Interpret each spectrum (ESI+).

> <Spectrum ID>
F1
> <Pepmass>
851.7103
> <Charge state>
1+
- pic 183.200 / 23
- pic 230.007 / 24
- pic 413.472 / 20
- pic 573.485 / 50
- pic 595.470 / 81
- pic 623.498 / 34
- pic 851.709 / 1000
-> Unknown. tR 966 s. Energy setting: 25.

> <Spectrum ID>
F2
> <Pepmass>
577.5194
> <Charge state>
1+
- pic 81.071 / 253 C6H9+
- pic 83.086 / 234 C6H11+
- pic 85.102 / 150 C6H13+
- pic 93.071 / 28 C7H9+
- pic 95.086 / 426 C7H11+
- pic 97.102 / 179 C7H13+
- pic 109.102 / 232 C8H13+
- pic 111.117 / 56 C8H15+
- pic 121.102 / 106 C9H13+
- pic 123.117 / 128 C9H15+
- pic 135.117 / 83 C10H15+
- pic 137.133 / 54 C10H17+
- pic 149.133 / 48 C11H17+
- pic 151.148 / 23
- pic 239.238 / 89 C16H31O+
- pic 265.253 / 160 C18H33O+
- pic 304.768 / 23
- pic 577.520 / 1000 precursor
-> Ion formula C37H69O4+; adduct and structure open. Class: Glycerolipids. (p = 1.00). tR 965 s. Energy setting: 25.

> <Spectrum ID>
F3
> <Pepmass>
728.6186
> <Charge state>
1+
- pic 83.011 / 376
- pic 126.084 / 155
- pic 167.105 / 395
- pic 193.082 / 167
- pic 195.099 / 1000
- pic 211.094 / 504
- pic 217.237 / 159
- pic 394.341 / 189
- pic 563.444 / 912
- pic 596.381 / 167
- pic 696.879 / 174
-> Not annotated. tR 939 s. Energy setting: 25.

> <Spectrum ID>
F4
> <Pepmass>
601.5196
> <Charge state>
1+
- pic 79.055 / 86 C6H7+
- pic 81.071 / 310 C6H9+
- pic 83.086 / 246 C6H11+
- pic 87.098 / 59
- pic 93.070 / 58 C7H9+
- pic 95.086 / 396 C7H11+
- pic 97.102 / 133 C7H13+
- pic 107.086 / 76 C8H11+
- pic 109.102 / 229 C8H13+
- pic 111.118 / 70 C8H15+
- pic 121.101 / 110 C9H13+
- pic 123.117 / 150 C9H15+
- pic 135.117 / 128 C10H15+
- pic 143.143 / 59 C9H19O+
- pic 147.116 / 71
- pic 149.133 / 105 C11H17+
- pic 265.254 / 140 C18H33O+
- pic 395.849 / 74
- pic 601.519 / 1000 precursor
-> Ion formula C39H69O4+; adduct and structure open. Class: Glycerolipids. (p = 1.00). tR 955 s. Energy setting: 25.

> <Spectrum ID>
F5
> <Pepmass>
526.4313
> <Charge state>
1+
- pic 89.060 / 941
- pic 101.082 / 139
- pic 133.086 / 1000
- pic 177.112 / 409
- pic 296.208 / 108 C13H30NO6+
- pic 327.201 / 506
- pic 371.855 / 159
-> Ion C27H60NO8+, likely [M+NH4]+ of C27H56O8; structure open. Class: Organooxygen compounds. (p = 0.97). tR 954 s. Energy setting: 25.
Ranked candidates for C27H56O8 [M+NH4]+: CCCCCCCCCCCCCOCCOCCOCCOCCOCCOCCOCCO: 0.19; CCCCCCCCCCCC(C)OCCOCCOCCOCCOCCOCCOCCO (in silico): 0.10; other: 0.71

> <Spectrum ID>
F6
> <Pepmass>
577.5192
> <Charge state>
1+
- pic 81.071 / 261 C6H9+
- pic 83.086 / 274 C6H11+
- pic 85.102 / 171 C6H13+
- pic 89.967 / 53
- pic 95.086 / 453 C7H11+
- pic 97.102 / 102 C7H13+
- pic 109.102 / 173 C8H13+
- pic 121.102 / 91 C9H13+
- pic 123.117 / 112 C9H15+
- pic 135.117 / 63 C10H15+
- pic 239.238 / 145 C16H31O+
- pic 265.252 / 142
- pic 577.519 / 1000 precursor
-> Ion formula C37H69O4+; adduct and structure open. Class: Glycerolipids. (p = 1.00). tR 973 s. Energy setting: 25.

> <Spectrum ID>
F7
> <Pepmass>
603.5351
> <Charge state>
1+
- pic 81.071 / 337 C6H9+
- pic 83.086 / 250 C6H11+
- pic 93.071 / 44 C7H9+
- pic 95.086 / 406 C7H11+
- pic 97.102 / 245 C7H13+
- pic 107.086 / 49 C8H11+
- pic 109.102 / 225 C8H13+
- pic 111.117 / 106 C8H15+
- pic 121.101 / 124 C9H13+
- pic 123.117 / 76 C9H15+
- pic 135.117 / 160 C10H15+
- pic 137.132 / 44 C10H17+
- pic 137.905 / 34
- pic 149.132 / 64 C11H17+
- pic 151.148 / 42
- pic 165.188 / 38
- pic 247.241 / 60
- pic 265.253 / 197 C18H33O+
- pic 402.383 / 41
- pic 603.535 / 1000 precursor
-> Ion formula C39H71O4+; adduct and structure open. Class: Glycerolipids. (p = 1.00). tR 955 s. Energy setting: 25.

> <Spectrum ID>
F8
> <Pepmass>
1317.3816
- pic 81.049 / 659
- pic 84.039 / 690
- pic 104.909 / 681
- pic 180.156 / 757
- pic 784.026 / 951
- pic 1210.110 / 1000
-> Unknown. tR 945 s. Energy setting: 25.

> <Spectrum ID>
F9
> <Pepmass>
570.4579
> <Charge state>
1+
- pic 89.060 / 1000 C4H9O2+
- pic 95.086 / 134 C7H11+
- pic 133.086 / 580 C6H13O3+
- pic 146.152 / 101
- pic 177.112 / 311 C8H17O4+
- pic 294.839 / 121
- pic 371.226 / 160
-> Ion C29H64NO9+, likely [M+NH4]+ of C29H60O9; structure open. Class: Organooxygen compounds. (p = 0.94). tR 942 s. Energy setting: 25.
Ranked candidates for C29H60O9 [M+NH4]+: CCCCCCCCCCCC(C)OCCOCCOCCOCCOCCOCCOCCOCCO: 0.26; CCCCCCCCCCCCCOCCOCCOCCOCCOCCOCCOCCOCCO: 0.14; CCCCCCCCCCC(CC)OCCOCCOCCOCCOCCOCCOCCOCCO (in silico): 0.04; CCCCCCC(CCCCCC)OCCOCCOCCOCCOCCOCCOCCOCCO (in silico): 0.03; other: 0.53

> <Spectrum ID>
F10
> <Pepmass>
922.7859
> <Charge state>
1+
- pic 81.071 / 636 C6H9+
- pic 83.086 / 438 C6H11+
- pic 91.055 / 361 C7H7+
- pic 95.086 / 1000 C7H11+
- pic 97.102 / 679 C7H13+
- pic 109.101 / 715 C8H13+
- pic 117.070 / 377 C9H9+
- pic 121.101 / 528 C9H13+
- pic 149.132 / 381
- pic 173.133 / 336 C13H17+
- pic 265.253 / 327 C18H33O+
- pic 339.289 / 612
- pic 459.273 / 299
- pic 577.518 / 526
- pic 579.241 / 567
- pic 579.319 / 564
- pic 579.423 / 293
- pic 603.535 / 943
-> Ion C59H104NO6+, likely [M+NH4]+ of C59H100O6; structure open. Class: Glycerolipids. (p = 1.00). tR 962 s. Energy setting: 25.

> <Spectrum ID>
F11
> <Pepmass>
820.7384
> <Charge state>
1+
- pic 76.056 / 54
- pic 83.086 / 101 C6H11+
- pic 95.086 / 96 C7H11+
- pic 282.280 / 122 C18H36NO+
- pic 488.489 / 70
- pic 523.472 / 100
- pic 547.472 / 148
- pic 549.487 / 71
- pic 551.503 / 213
- pic 556.529 / 118
- pic 578.512 / 168
- pic 820.737 / 1000 precursor
-> The ion is best explained as C51H98NO6+. tR 970 s. Energy setting: 25.

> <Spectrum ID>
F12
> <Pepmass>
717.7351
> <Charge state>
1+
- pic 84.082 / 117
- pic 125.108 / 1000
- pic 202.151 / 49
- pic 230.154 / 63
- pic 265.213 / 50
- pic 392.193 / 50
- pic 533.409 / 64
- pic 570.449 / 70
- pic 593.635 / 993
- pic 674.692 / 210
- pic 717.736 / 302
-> Not annotated. tR 949 s. Energy setting: 25.

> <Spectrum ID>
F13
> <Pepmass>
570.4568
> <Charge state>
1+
- pic 89.060 / 1000 C4H9O2+
- pic 133.086 / 829 C6H13O3+
- pic 177.112 / 377 C8H17O4+
- pic 205.937 / 133
- pic 371.229 / 219 C16H35O9+
- pic 384.381 / 151
- pic 452.167 / 136
-> Ion C29H64NO9+, likely [M+NH4]+ of C29H60O9; structure open. Class: Organooxygen compounds. (p = 0.94). tR 959 s. Energy setting: 25.
Ranked candidates for C29H60O9 [M+NH4]+: CCCCCCCCCCCC(C)OCCOCCOCCOCCOCCOCCOCCOCCO: 0.26; CCCCCCCCCCCCCOCCOCCOCCOCCOCCOCCOCCOCCO: 0.14; CCCCCCCCCCC(CC)OCCOCCOCCOCCOCCOCCOCCOCCO (in silico): 0.04; CCCCCCC(CCCCCC)OCCOCCOCCOCCOCCOCCOCCOCCO (in silico): 0.03; other: 0.53

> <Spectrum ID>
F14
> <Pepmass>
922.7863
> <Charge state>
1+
- pic 81.071 / 159 C6H9+
- pic 87.997 / 100
- pic 93.070 / 145 C7H9+
- pic 95.087 / 244 C7H11+
- pic 109.101 / 170 C8H13+
- pic 119.086 / 115 C9H11+
- pic 121.101 / 195 C9H13+
- pic 149.132 / 118
- pic 162.162 / 111
- pic 212.174 / 102
- pic 316.224 / 101
- pic 400.706 / 112
- pic 447.482 / 116
- pic 577.521 / 1000 C37H69O4+
- pic 623.500 / 149
- pic 649.518 / 279
-> Ion C59H104NO6+, likely [M+NH4]+ of C59H100O6; structure open. Class: Glycerolipids. (p = 1.00). tR 969 s. Energy setting: 25.

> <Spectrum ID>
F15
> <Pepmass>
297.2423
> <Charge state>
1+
- pic 79.055 / 113 C6H7+
- pic 81.071 / 189 C6H9+
- pic 83.086 / 135 C6H11+
- pic 85.102 / 177 C6H13+
- pic 95.086 / 448 C7H11+
- pic 107.086 / 124 C8H11+
- pic 109.102 / 178 C8H13+
- pic 121.101 / 180 C9H13+
- pic 121.889 / 107
- pic 123.117 / 135 C9H15+
- pic 135.117 / 156 C10H15+
- pic 155.144 / 113 C10H19O+
- pic 169.158 / 127
- pic 261.220 / 268
- pic 279.232 / 1000 C18H31O2+ loss of H2O
- pic 297.241 / 146 precursor
-> Ion formula C18H33O3+; adduct and structure open. (p = 1.00). tR 944 s. Energy setting: 25.

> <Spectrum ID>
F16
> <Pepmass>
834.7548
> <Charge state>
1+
- pic 81.071 / 313 C6H9+
- pic 83.086 / 173 C6H11+
- pic 85.102 / 97 C6H13+
- pic 95.086 / 246 C7H11+
- pic 97.102 / 169 C7H13+
- pic 109.102 / 190 C8H13+
- pic 111.117 / 83 C8H15+
- pic 121.101 / 157 C9H13+
- pic 123.117 / 96 C9H15+
- pic 135.117 / 116 C10H15+
- pic 211.205 / 85
- pic 237.222 / 84
- pic 251.237 / 108
- pic 265.252 / 94
- pic 392.976 / 68
- pic 521.454 / 93
- pic 535.472 / 1000
- pic 549.488 / 747
- pic 561.485 / 239
- pic 563.503 / 566
- pic 575.500 / 189
- pic 589.520 / 530 C38H69O4+
-> Level 3: TG 49:2 | C52H96O6 | [M+NH4]+. tR 967 s. Energy setting: 25.

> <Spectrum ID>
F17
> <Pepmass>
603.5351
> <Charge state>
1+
- pic 81.071 / 318 C6H9+
- pic 83.087 / 252 C6H11+
- pic 93.071 / 67 C7H9+
- pic 95.086 / 392 C7H11+
- pic 97.102 / 278 C7H13+
- pic 107.086 / 59 C8H11+
- pic 109.102 / 219 C8H13+
- pic 109.970 / 41
- pic 111.118 / 66 C8H15+
- pic 113.097 / 43 C7H13O+
- pic 121.102 / 144 C9H13+
- pic 135.117 / 167 C10H15+
- pic 149.132 / 93 C11H17+
- pic 163.148 / 56 C12H19+
- pic 180.004 / 50
- pic 265.253 / 200
- pic 312.231 / 50
- pic 603.535 / 1000 precursor
-> Ion formula C39H71O4+; adduct and structure open. Class: Glycerolipids. (p = 1.00). tR 947 s. Energy setting: 25.

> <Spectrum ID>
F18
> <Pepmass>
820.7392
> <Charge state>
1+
- pic 81.071 / 223 C6H9+
- pic 83.086 / 182 C6H11+
- pic 85.102 / 87 C6H13+
- pic 95.086 / 297 C7H11+
- pic 97.102 / 196 C7H13+
- pic 109.102 / 219 C8H13+
- pic 111.081 / 82 C7H11O+
- pic 121.102 / 163 C9H13+
- pic 123.117 / 87 C9H15+
- pic 135.117 / 124 C10H15+
- pic 219.210 / 77
- pic 237.221 / 144
- pic 285.243 / 110 C17H33O3+
- pic 311.255 / 97
- pic 313.275 / 240 C19H37O3+
- pic 521.456 / 329
- pic 523.472 / 345
- pic 547.472 / 628
- pic 549.489 / 1000 C35H65O4+
- pic 551.501 / 147
- pic 575.506 / 305 C37H67O4+
- pic 577.522 / 240 C37H69O4+
-> triacylglycerol; TG 48:2; C51H94O6; [M+NH4]+. tR 963 s. Energy setting: 25.

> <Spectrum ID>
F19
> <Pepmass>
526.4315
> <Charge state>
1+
- pic 87.972 / 145
- pic 89.060 / 1000
- pic 92.101 / 145
- pic 98.001 / 126 C4H2O3+•
- pic 102.019 / 125
- pic 133.086 / 1000
- pic 177.111 / 164
- pic 327.201 / 503
-> Ion C27H60NO8+, likely [M+NH4]+ of C27H56O8; structure open. Class: Organooxygen compounds. (p = 0.96). tR 946 s. Energy setting: 25.
Ranked candidates for C27H56O8 [M+NH4]+: CCCCCCCCCCCCCOCCOCCOCCOCCOCCOCCOCCO: 0.19; CCCCCCCCCCCC(C)OCCOCCOCCOCCOCCOCCOCCO (in silico): 0.10; other: 0.71

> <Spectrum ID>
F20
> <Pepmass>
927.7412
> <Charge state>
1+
- pic 76.951 / 26
- pic 81.070 / 44 C6H9+
- pic 83.086 / 33 C6H11+
- pic 102.998 / 28
- pic 103.077 / 27 C5H11O2+
- pic 103.083 / 68
- pic 339.290 / 29 C21H39O3+
- pic 603.535 / 36 C37H72NaO4+
- pic 623.500 / 39
- pic 625.524 / 77 C41H69O4+
- pic 645.487 / 133 C41H66NaO4+
- pic 660.719 / 32
- pic 806.748 / 37
- pic 927.741 / 1000 precursor
-> Ion C59H100NaO6+, likely [M+Na]+ of C59H100O6; structure open. Class: Glycerolipids. (p = 0.93). tR 958 s. Energy setting: 25.

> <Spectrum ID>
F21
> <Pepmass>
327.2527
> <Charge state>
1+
- pic 81.070 / 342 C6H9+
- pic 83.047 / 232
- pic 83.086 / 261 C6H11+
- pic 84.049 / 223
- pic 84.878 / 269
- pic 89.060 / 573
- pic 95.086 / 365 C7H11+
- pic 97.126 / 243
- pic 109.102 / 543 C8H13+
- pic 127.112 / 972 C8H15O+
- pic 172.919 / 339
- pic 225.148 / 245
- pic 230.154 / 284
- pic 246.918 / 262
- pic 327.254 / 1000 precursor
-> Ion formula C19H35O4+; adduct and structure open. (p = 0.92). tR 958 s. Energy setting: 25.

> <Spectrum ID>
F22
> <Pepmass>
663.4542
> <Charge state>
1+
- pic 99.092 / 45
- pic 174.873 / 22
- pic 383.141 / 52
- pic 408.861 / 20
- pic 439.202 / 208
- pic 440.409 / 24
- pic 495.266 / 1000
- pic 495.325 / 16
- pic 548.873 / 26
- pic 551.330 / 595 C34H48O4P+
- pic 607.392 / 345 C38H56O4P+ loss of C4H8
- pic 663.448 / 71
-> Neutral formula C42H63O4P ([M+H]+); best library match Tris(2,4-di-tert-butylphenyl)phosphate, SMILES CC(C)(C)c1ccc(OP(=O)(Oc2ccc(C(C)(C)C)cc2C(C)(C)C)Oc2ccc(C(C)(C)C)cc2C(C)(C)C)c(C(C)(C)C)c1. (Organic acids and derivatives / Organic phosphoric acids and derivatives). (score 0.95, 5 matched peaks). tR 939 s. Energy setting: 25.

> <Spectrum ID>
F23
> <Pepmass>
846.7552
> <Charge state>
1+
- pic 81.071 / 231 C6H9+
- pic 83.086 / 224 C6H11+
- pic 93.070 / 46 C7H9+
- pic 95.086 / 306 C7H11+
- pic 97.102 / 174 C7H13+
- pic 109.102 / 150 C8H13+
- pic 111.117 / 81 C8H15+
- pic 121.101 / 172 C9H13+
- pic 123.117 / 107 C9H15+
- pic 135.117 / 164 C10H15+
- pic 137.133 / 80 C10H17+
- pic 149.133 / 92 C11H17+
- pic 222.254 / 43
- pic 237.222 / 160 C16H29O+
- pic 263.236 / 54
- pic 265.251 / 75
- pic 547.473 / 991
- pic 549.487 / 292
- pic 575.503 / 1000
- pic 579.220 / 132
- pic 601.516 / 226
- pic 603.536 / 72 C39H71O4+
-> Level 3: TG 50:3 | C53H96O6 | [M+NH4]+. tR 957 s. Energy setting: 25.

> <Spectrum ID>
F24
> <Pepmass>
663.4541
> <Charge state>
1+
- pic 99.092 / 32
- pic 101.134 / 20
- pic 133.989 / 20
- pic 308.111 / 22
- pic 338.309 / 20
- pic 366.229 / 19
- pic 383.141 / 36
- pic 439.204 / 273 C26H32O4P+
- pic 495.266 / 1000
- pic 551.330 / 693 C34H48O4P+
- pic 607.392 / 383
- pic 663.456 / 67 precursor
-> Neutral formula C42H63O4P ([M+H]+); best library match Tris(2,4-di-tert-butylphenyl)phosphate, SMILES CC(C)(C)c1ccc(OP(=O)(Oc2ccc(C(C)(C)C)cc2C(C)(C)C)Oc2ccc(C(C)(C)C)cc2C(C)(C)C)c(C(C)(C)C)c1. Belongs to Organic phosphoric acids and derivatives. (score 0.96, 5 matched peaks). tR 955 s. Energy setting: 25.

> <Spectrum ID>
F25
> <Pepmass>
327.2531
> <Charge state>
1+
- pic 80.948 / 361
- pic 81.071 / 352 C6H9+
- pic 89.060 / 637
- pic 95.086 / 267 C7H11+
- pic 109.102 / 667 C8H13+
- pic 111.118 / 262 C8H15+
- pic 127.112 / 1000 C8H15O+
- pic 133.086 / 572
- pic 160.981 / 332
- pic 217.238 / 250
- pic 327.253 / 931 precursor
-> Ion formula C19H35O4+; adduct and structure open. (p = 1.00). tR 949 s. Energy setting: 25.

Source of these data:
Sample origin: Homo sapiens
Instrument: Thermo Q Exactive Orbitrap
Run details: blank injection
Medium: DMEM with 10% fetal bovine serum
Method: positive ion mode
Material: renal cancer cells
Genotype: control shRNA (shNC)
Extract: methanol-chloroform lipid extraction
Strain: RCC4
Project: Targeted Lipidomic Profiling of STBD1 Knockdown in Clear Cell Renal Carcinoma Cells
